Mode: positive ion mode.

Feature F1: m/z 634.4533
[634.453, 75] "precursor" | [617.428, 59] "C33H61O10+" | [383.160, 21] | [291.231, 24] "C19H31O2+" | [247.205, 21] "C17H27O+" | [165.091, 10] "C10H13O2+" | [147.081, 12] "C10H11O+" | [133.086, 70] "C6H13O3+" | [121.065, 24] "C8H9O+" | [89.060, 100] "C4H9O2+" | [87.045, 10] "C4H7O2+" | [85.102, 31] "C6H13+" | [71.086, 53] "C5H11+" | [57.071, 22] "C4H9+"
Result: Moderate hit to Nonoxynol-9, CCCCCCCCCc1ccc(OCCOCCOCCOCCOCCOCCOCCOCCOCCO)cc1; C33H60O10 as [M+NH4]+. The formula is firmer than the structure. Retention time: 320 s.

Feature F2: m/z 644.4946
[644.495, 37] "precursor" | [627.466, 2] | [459.281, 43] "C20H43O11+" | [447.348, 1] | [415.257, 1] | [283.175, 1] | [177.112, 12] "C8H17O4+" | [133.086, 46] "C6H13O3+" | [131.071, 2] | [107.071, 3] | [92.003, 1] | [89.060, 100] "C4H9O2+" | [87.045, 8] "C4H7O2+"
Result: Likely formula C32H66O11 ([M+NH4]+, ion C32H70NO11+). Retention time: 328 s.
Chance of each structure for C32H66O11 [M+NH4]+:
- 37% CCCCCCCCCCCCOCCOCCOCCOCCOCCOCCOCCOCCOCCOCCO
- 6% CC(C)CC(C)CC(CC(C)C)OCCOCCOCCOCCOCCOCCOCCOCCOCCOCCO
- 4% CCCCCCCCCCC(C)OCCOCCOCCOCCOCCOCCOCCOCCOCCOCCO (in silico)
- 53% not listed

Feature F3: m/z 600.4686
[600.469, 54] "precursor" | [583.442, 30] "C30H63O10+" | [415.254, 27] | [257.248, 4] "C16H33O2+" | [177.112, 12] "C8H17O4+" | [133.086, 44] "C6H13O3+" | [117.091, 4] "C6H13O2+" | [107.071, 3] | [89.060, 100] "C4H9O2+" | [87.045, 6] | [85.102, 12] "C6H13+" | [73.066, 5] "C4H9O+" | [71.086, 18] "C5H11+" | [57.071, 17] "C4H9+"
Result: Level 2: Polidocanol | C30H62O10 | [M+NH4]+ | CCCCCCCCCCCCOCCOCCOCCOCCOCCOCCOCCOCCOCCO The spectrum does not place double bonds or branches. Retention time: 334 s.

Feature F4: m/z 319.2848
[151.097, 47] "C6H15O4+" | [133.086, 19] | [89.060, 100] | [85.102, 21] "C6H13+" | [83.086, 4] | [80.090, 3] | [71.086, 33] "C5H11+" | [68.933, 3] | [67.055, 4] | [57.071, 38] "C4H9+"
Result: C18H38O4, seen as [M+H]+. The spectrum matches Triethylene Glycol Monododecyl Ether, CCCCCCCCCCCCOCCOCCOCCO (MSI level 2). The spectrum does not place double bonds or branches. Retention time: 336 s.

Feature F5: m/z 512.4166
[512.415, 21] "precursor" | [495.389, 31] "C26H55O8+" | [327.201, 41] "C14H31O8+" | [301.272, 2] | [257.248, 3] "C16H33O2+" | [221.139, 1] "C10H21O5+" | [177.112, 11] "C8H17O4+" | [133.086, 44] "C6H13O3+" | [89.060, 100] "C4H9O2+" | [87.045, 3] "C4H7O2+" | [85.102, 12] "C6H13+" | [73.066, 4] "C4H9O+" | [71.086, 11] "C5H11+" | [57.071, 13] "C4H9+"
Result: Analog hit: Polidocanol | CCCCCCCCCCCCOCCOCCOCCOCCOCCOCCOCCOCCOCCO | [M+NH4]+ | delta -88.0524 | -C4H8O2. Ion C26H58NO8+, neutral C26H54O8. The scaffold is a hypothesis. Retention time: 337 s.

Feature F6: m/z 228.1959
[228.196, 14] "precursor" | [193.159, 25] "C13H21O+" | [175.148, 57] "C13H19+" | [163.965, 36] | [133.101, 16] "C10H13+" | [119.975, 39] | [118.967, 18] | [109.102, 60] "C8H13+" | [97.102, 24] "C7H13+" | [95.086, 100] "C7H11+" | [83.086, 36] "C6H11+" | [81.071, 44] "C6H9+" | [69.071, 21] "C5H9+" | [67.055, 37] "C5H7+"
Result: The ion is C13H26NO2+. Retention time: 339 s.

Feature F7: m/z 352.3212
[352.321, 85] "precursor" | [335.294, 100] "C22H39O2+" | [317.284, 15] "C22H37O+" | [137.132, 15] "C10H17+" | [123.117, 35] "C9H15+" | [109.102, 46] "C8H13+" | [97.102, 16] "C7H13+" | [95.086, 85] "C7H11+" | [83.086, 19] "C6H11+" | [81.071, 94] "C6H9+" | [71.086, 23] "C5H11+" | [69.071, 25] "C5H9+" | [67.055, 61] "C5H7+" | [57.071, 21] "C4H9+"
Result: The ion is C22H42NO2+. Retention time: 345 s.

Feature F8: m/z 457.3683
[439.358, 19] "C30H47O2+" | [411.363, 100] "C29H47O+" | [203.180, 31] "C15H23+" | [191.180, 26] "C14H23+" | [189.164, 23] "C14H21+" | [175.149, 12] "C13H19+" | [163.149, 33] "C12H19+" | [149.133, 20] "C11H17+" | [135.117, 20] "C10H15+" | [121.101, 21] "C9H13+" | [109.102, 19] "C8H13+" | [107.086, 25] "C8H11+" | [95.086, 42] "C7H11+" | [81.071, 12] "C6H9+"
Result: Likely formula C30H48O3 ([M+H]+, ion C30H49O3+). Class: Prenol lipids. Retention time: 348 s.
Chance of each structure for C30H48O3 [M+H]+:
- 30% Oleanolic acid, CC1(C)CCC2(C(=O)O)CCC3(C)C(=CCC4C5(C)CCC(O)C(C)(C)C5CCC43C)C2C1
- 15% Ursolic acid, CC1CCC2(C(=O)O)CCC3(C)C(=CCC4C5(C)CCC(O)C(C)(C)C5CCC43C)C2C1C
- 8% CC(C)=C1CCC2(C(=O)O)CCC3(C)C(CCC4C5(C)CCC(O)C(C)(C)C5CCC43C)C12
- 4% 28-oxoallobetulin, CC1(C)CCC23CCC4(C)C(CCC5C6(C)CCC(O)C(C)(C)C6CCC54C)C2C1OC3=O
- 3% Maprounic acid, CC1(C)CCC2(C(=O)O)CC=C3C(C)(CCC4C3(C)CCC3C(C)(C)C(O)CCC43C)C2C1
- 40% not listed

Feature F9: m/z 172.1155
[172.115, 2] "precursor" | [148.977, 5] | [116.053, 33] "C5H10NS+" | [94.033, 4] | [59.991, 36] "CH2NS+" | [57.071, 100] "C4H9+"
Result: Likely formula C9H17NS ([M+H]+, ion C9H18NS+). Retention time: 349 s.
Chance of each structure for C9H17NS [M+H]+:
- 15% 1-isothiocyanato-2,4,4-trimethylpentane, CC(CN=C=S)CC(C)(C)C
- 7% CC(C)CCCCCN=C=S (in silico)
- 5% 1-isothiocyanatooctane, CCCCCCCCN=C=S
- 73% not listed

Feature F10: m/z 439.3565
[439.357, 97] "precursor" | [240.152, 39] "C17H20O+•" | [239.149, 53] | [205.195, 66] "C15H25+" | [203.180, 94] "C15H23+" | [191.179, 100] "C14H23+" | [189.164, 51] "C14H21+" | [149.133, 52] "C11H17+" | [135.117, 40] "C10H15+" | [121.101, 36] "C9H13+" | [109.102, 46] "C8H13+" | [107.086, 39] "C8H11+" | [95.086, 75] "C7H11+" | [89.060, 68]
Result: The ion is C30H47O2+. Class: Prenol lipids. Co-elutes with F8, which gives this ion as a fragment: possibly formed in the source. Retention time: 351 s.

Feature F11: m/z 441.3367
[441.336, 100] "precursor" | [383.208, 7] | [383.162, 9] | [315.231, 11] "C21H31O2+" | [301.181, 17] "C19H25O3+" | [285.185, 3] "C19H25O2+" | [275.164, 3] "C17H23O3+" | [175.075, 4] "C11H11O2+" | [107.085, 3] "C8H11+" | [97.101, 4] "C7H13+" | [93.070, 4] "C7H9+" | [83.086, 25] "C6H11+" | [69.071, 8] "C5H9+" | [55.055, 4] "C4H7+"
Result: The ion is C29H45O3+. Retention time: 358 s.

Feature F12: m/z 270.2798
[270.279, 100] "precursor" | [158.154, 26] "C9H20NO+" | [150.991, 2] | [71.086, 31] "C5H11+" | [57.071, 24] "C4H9+"
Result: Likely formula C17H35NO ([M+H]+, ion C17H36NO+). Retention time: 363 s.
Chance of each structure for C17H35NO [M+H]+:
- 28% N,N-bis(2-ethylhexyl)formamide, CCCCC(CC)CN(C=O)CC(CC)CCCC
- 6% N,N-dioctylformamide, CCCCCCCCN(C=O)CCCCCCCC
- 4% N-octylnonanamide, CCCCCCCCNC(=O)CCCCCCCC
- 62% not listed

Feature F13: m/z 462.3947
[445.369, 41] "C29H49O3+" | [427.358, 100] "C29H47O2+" | [409.347, 34] "C29H45O+" | [287.202, 10] | [269.190, 12] | [247.242, 10] "C18H31+" | [161.132, 12] "C12H17+" | [161.096, 12] "C11H13O+" | [133.101, 25] "C10H13+" | [133.064, 9] "C9H9O+" | [107.086, 24] "C8H11+" | [95.086, 20] "C7H11+" | [83.086, 22] "C6H11+" | [57.071, 11] "C4H9+"
Result: The ion is C29H52NO3+. Retention time: 364 s.

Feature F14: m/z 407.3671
[407.367, 100] "precursor" | [269.227, 11] "C20H29+" | [245.225, 11] | [201.163, 11] "C15H21+" | [187.148, 15] "C14H19+" | [177.163, 13] "C13H21+" | [163.148, 13] "C12H19+" | [149.133, 21] "C11H17+" | [137.133, 19] "C10H17+" | [121.101, 14] "C9H13+" | [109.101, 17] "C8H13+" | [107.086, 12] "C8H11+" | [95.086, 30] "C7H11+" | [81.071, 22] "C6H9+"
Result: The ion is C30H47+. Retention time: 367 s.

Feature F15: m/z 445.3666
[445.368, 29] "precursor" | [427.356, 7] "C29H47O2+" | [205.122, 8] "C13H17O2+" | [203.107, 3] | [191.107, 8] "C12H15O2+" | [177.091, 3] | [165.091, 100] "C10H13O2+" | [163.112, 7] "C11H15O+" | [149.096, 7] "C10H13O+" | [97.101, 3] | [95.086, 3] | [83.086, 11] "C6H11+" | [81.070, 6] "C6H9+" | [69.071, 16] "C5H9+"
Result: The ion is C29H49O3+. Class: Prenol lipids. Retention time: 379 s.

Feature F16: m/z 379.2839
[379.285, 11] "precursor" | [356.809, 1] | [197.117, 4] "C11H17O3+" | [179.106, 100] "C11H15O2+" | [161.096, 30] "C11H13O+" | [137.095, 1] | [135.117, 11] "C10H15+" | [133.101, 33] "C10H13+" | [123.044, 1] | [121.065, 6] "C8H9O+" | [119.086, 2] | [107.086, 22] "C8H11+" | [105.070, 2] | [93.070, 12] "C7H9+"
Result: Best ion formula, uncertain: C23H39O4+. Retention time: 390 s.

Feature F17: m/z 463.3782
[463.380, 41] "precursor" | [445.368, 100] "C29H49O3+" | [427.357, 23] "C29H47O2+" | [417.374, 18] "C28H49O2+" | [403.358, 19] "C27H47O2+" | [399.362, 18] "C28H47O+" | [179.071, 15] "C10H11O3+" | [177.091, 89] "C11H13O2+" | [167.070, 15] "C9H11O3+" | [139.076, 29] "C8H11O2+" | [137.060, 20] "C8H9O2+" | [83.086, 16] "C6H11+" | [69.071, 24] "C5H9+" | [57.071, 17] "C4H9+"
Result: The ion is C29H51O4+. Retention time: 404 s.

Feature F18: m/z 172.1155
[172.115, 7] "precursor" | [133.884, 1] | [116.053, 32] "C5H10NS+" | [101.116, 3] | [94.033, 2] | [72.082, 1] | [59.991, 30] "CH2NS+" | [57.071, 100] "C4H9+"
Result: The ion is C9H18NS+. Retention time: 404 s.

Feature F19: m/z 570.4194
[553.432, 5] | [507.350, 4] | [421.466, 3] | [400.410, 3] | [371.227, 56] "C16H35O9+" | [177.112, 18] "C8H17O4+" | [165.091, 3] | [139.131, 3] | [133.086, 45] "C6H13O3+" | [131.071, 3] | [89.060, 100] "C4H9O2+" | [83.086, 3] | [55.963, 3]
Result: Likely formula C28H56O10 ([M+NH4]+, ion C28H60NO10+). Retention time: 416 s.

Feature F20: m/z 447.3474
[447.347, 88] "precursor" | [419.352, 52] "C27H47O3+" | [405.336, 41] "C26H45O3+" | [401.341, 21] "C27H45O2+" | [387.325, 13] "C26H43O2+" | [181.086, 10] "C10H13O3+" | [167.070, 12] "C9H11O3+" | [153.055, 100] "C8H9O3+" | [139.039, 36] "C7H7O3+" | [111.044, 13] "C6H7O2+" | [97.101, 11] "C7H13+" | [71.086, 14] "C5H11+" | [69.071, 16] "C5H9+" | [57.071, 19] "C4H9+"
Result: The ion is C28H47O4+. Retention time: 418 s.

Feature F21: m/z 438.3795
[421.352, 14] "C23H49O6+" | [363.044, 3] | [239.149, 100] "C10H23O6+" | [205.762, 3] | [177.112, 5] | [151.096, 3] | [133.086, 51] | [115.993, 3] | [107.070, 3] | [89.060, 99] | [87.045, 3] | [71.086, 4] | [62.071, 2] | [53.025, 2]
Result: Likely formula C23H48O6 ([M+NH4]+, ion C23H52NO6+). Retention time: 431 s.
Chance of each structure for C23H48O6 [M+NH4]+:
- 22% 2-[2-[2-[2-(2-tridecoxyethoxy)ethoxy]ethoxy]ethoxy]ethanol, CCCCCCCCCCCCCOCCOCCOCCOCCOCCO
- 5% CCCCCCCCCCCC(C)OCCOCCOCCOCCOCCO (in silico)
- 73% not listed

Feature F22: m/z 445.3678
[445.368, 100] "precursor" | [427.357, 59] "C29H47O2+" | [203.107, 20] "C13H15O2+" | [167.071, 51] "C9H11O3+" | [165.091, 63] "C10H13O2+" | [139.075, 24] "C8H11O2+" | [137.060, 30] "C8H9O2+" | [111.118, 21] "C8H15+" | [97.102, 29] "C7H13+" | [83.086, 43] "C6H11+" | [71.086, 41] "C5H11+" | [69.071, 63] "C5H9+" | [57.071, 47] "C4H9+" | [55.055, 24] "C4H7+"
Result: The ion is C29H49O3+. Retention time: 441 s.

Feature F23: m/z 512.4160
[512.414, 20] "precursor" | [383.173, 6] | [383.132, 16] | [383.087, 8] | [327.201, 74] "C14H31O8+" | [283.175, 4] "C12H27O7+" | [222.149, 4] | [210.996, 4] | [177.112, 6] "C8H17O4+" | [163.145, 3] | [133.086, 47] "C6H13O3+" | [89.060, 100] "C4H9O2+" | [77.066, 3]
Result: Likely formula C26H54O8 ([M+NH4]+, ion C26H58NO8+). Class: Organooxygen compounds. Retention time: 444 s.
Chance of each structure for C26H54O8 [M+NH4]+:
- 30% Dodecylheptaglycol, CCCCCCCCCCCCOCCOCCOCCOCCOCCOCCOCCO
- 5% CCCCCCCCCCC(C)OCCOCCOCCOCCOCCOCCOCCO (in silico)
- 65% not listed

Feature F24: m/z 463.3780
[463.379, 47] "precursor" | [445.368, 79] "C29H49O3+" | [417.373, 90] "C28H49O2+" | [403.358, 12] "C27H47O2+" | [179.071, 73] "C10H11O3+" | [167.071, 10] "C9H11O3+" | [151.076, 28] "C9H11O2+" | [149.060, 10] "C9H9O2+" | [137.060, 100] "C8H9O2+" | [125.060, 29] "C7H9O2+" | [83.086, 13] "C6H11+" | [71.086, 15] "C5H11+" | [69.071, 17] "C5H9+" | [57.071, 14] "C4H9+"
Result: Best ion formula, uncertain: C29H51O4+. Retention time: 452 s.

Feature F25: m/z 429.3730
[429.373, 78] "precursor" | [205.122, 11] "C13H17O2+" | [191.107, 14] "C12H15O2+" | [177.091, 14] "C11H13O2+" | [175.111, 5] "C12H15O+" | [165.091, 100] "C10H13O2+" | [163.112, 16] "C11H15O+" | [149.096, 11] "C10H13O+" | [137.096, 5] "C9H13O+" | [95.086, 5] "C7H11+" | [85.102, 6] "C6H13+" | [81.071, 5] "C6H9+" | [71.086, 11] "C5H11+" | [57.071, 13] "C4H9+"
Result: The ion is C29H49O2+. Retention time: 456 s.

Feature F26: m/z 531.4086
[531.408, 16] "precursor" | [345.210, 8] "C18H33O4S+" | [273.188, 4] "C15H29O2S+" | [123.012, 6] "C3H7O3S+" | [111.118, 4] "C8H15+" | [105.001, 100] "C3H5O2S+" | [97.102, 7] "C7H13+" | [85.102, 15] "C6H13+" | [77.006, 8] "C2H5OS+" | [73.029, 23] "C3H5O2+" | [71.086, 25] "C5H11+" | [69.071, 5] | [58.996, 4] | [57.071, 30]
Result: [M+H]+ of C30H58O5S; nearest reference O(CCCCCCC(O)CCCCC)C(=O)CCSCCC(=O)OCCCCCCCCCCCC, or a close isomer. Chain, branch and double-bond positions are not determined. Retention time: 459 s.

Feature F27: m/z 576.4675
[531.410, 44] "C30H59O5S+" | [345.209, 7] | [291.200, 5] "C15H31O3S+" | [273.189, 6] "C15H29O2S+" | [123.012, 5] "C3H7O3S+" | [111.118, 6] "C8H15+" | [105.001, 100] "C3H5O2S+" | [97.102, 7] "C7H13+" | [85.102, 14] "C6H13+" | [77.006, 7] "C2H5OS+" | [73.029, 19] "C3H5O2+" | [71.087, 24] "C5H11+" | [69.071, 5] "C5H9+" | [57.071, 22]
Result: Likely formula C32H62O5S ([M+NH4]+, ion C32H66NO5S+). Class: Carboxylic acids and derivatives. Retention time: 460 s.
Chance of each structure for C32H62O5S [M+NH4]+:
- 20% CCCCCCCCCCCCCCOC(=O)CCS(=O)CCC(=O)OCCCCCCCCCCCC (in silico)
- 80% not listed

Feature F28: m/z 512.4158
[512.412, 11] "precursor" | [495.390, 9] "C26H55O8+" | [383.208, 17] | [383.163, 18] | [327.201, 52] "C14H31O8+" | [306.825, 4] | [289.734, 6] | [177.112, 5] "C8H17O4+" | [158.012, 5] | [133.086, 50] "C6H13O3+" | [89.060, 100] "C4H9O2+"
Result: Likely formula C26H54O8 ([M+NH4]+, ion C26H58NO8+). Retention time: 469 s.
Chance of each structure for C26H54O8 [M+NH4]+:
- 30% Dodecylheptaglycol, CCCCCCCCCCCCOCCOCCOCCOCCOCCOCCOCCO
- 5% CCCCCCCCCCC(C)OCCOCCOCCOCCOCCOCCOCCO (in silico)
- 65% not listed

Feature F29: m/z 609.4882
[609.487, 7] "precursor" | [427.358, 7] "C29H47O2+" | [388.911, 3] | [383.231, 3] | [383.185, 9] | [383.141, 4] | [217.124, 3] | [203.106, 4] | [181.122, 17] "C11H17O2+" | [165.091, 100] "C10H13O2+" | [163.112, 4] | [145.101, 3] | [111.044, 14] "C6H7O2+" | [57.071, 4]
Result: The ion is C40H65O4+. Retention time: 473 s.

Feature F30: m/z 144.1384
[144.139, 100] "precursor" | [103.132, 2] | [102.128, 1] "C6H16N+" | [101.116, 5] | [100.113, 22] "C6H14N+" | [98.097, 8] "C6H12N+" | [86.097, 3] "C5H12N+" | [77.096, 1] | [74.097, 7] "C4H12N+" | [72.082, 25] "C4H10N+" | [58.066, 5] "C3H8N+" | [57.071, 2] "C4H9+"
Result: Likely formula C8H17NO ([M+H]+, ion C8H18NO+). Retention time: 508 s.
Chance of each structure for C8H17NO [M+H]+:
- 26% 3-(diethylamino)butan-2-one, CCN(CC)C(C)C(C)=O
- 74% not listed

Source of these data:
Organism or sample type: Balakata baccata
Acquired on: Q Exactive
Preparation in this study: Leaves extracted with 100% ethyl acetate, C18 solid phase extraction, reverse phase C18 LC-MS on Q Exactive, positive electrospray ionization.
Sample: extract: ethyl acetate (100%); method: Q Exactive, reverse phase C18, ESI positive; material: leaves
Dataset: sdiv ecometabolomics toydataset
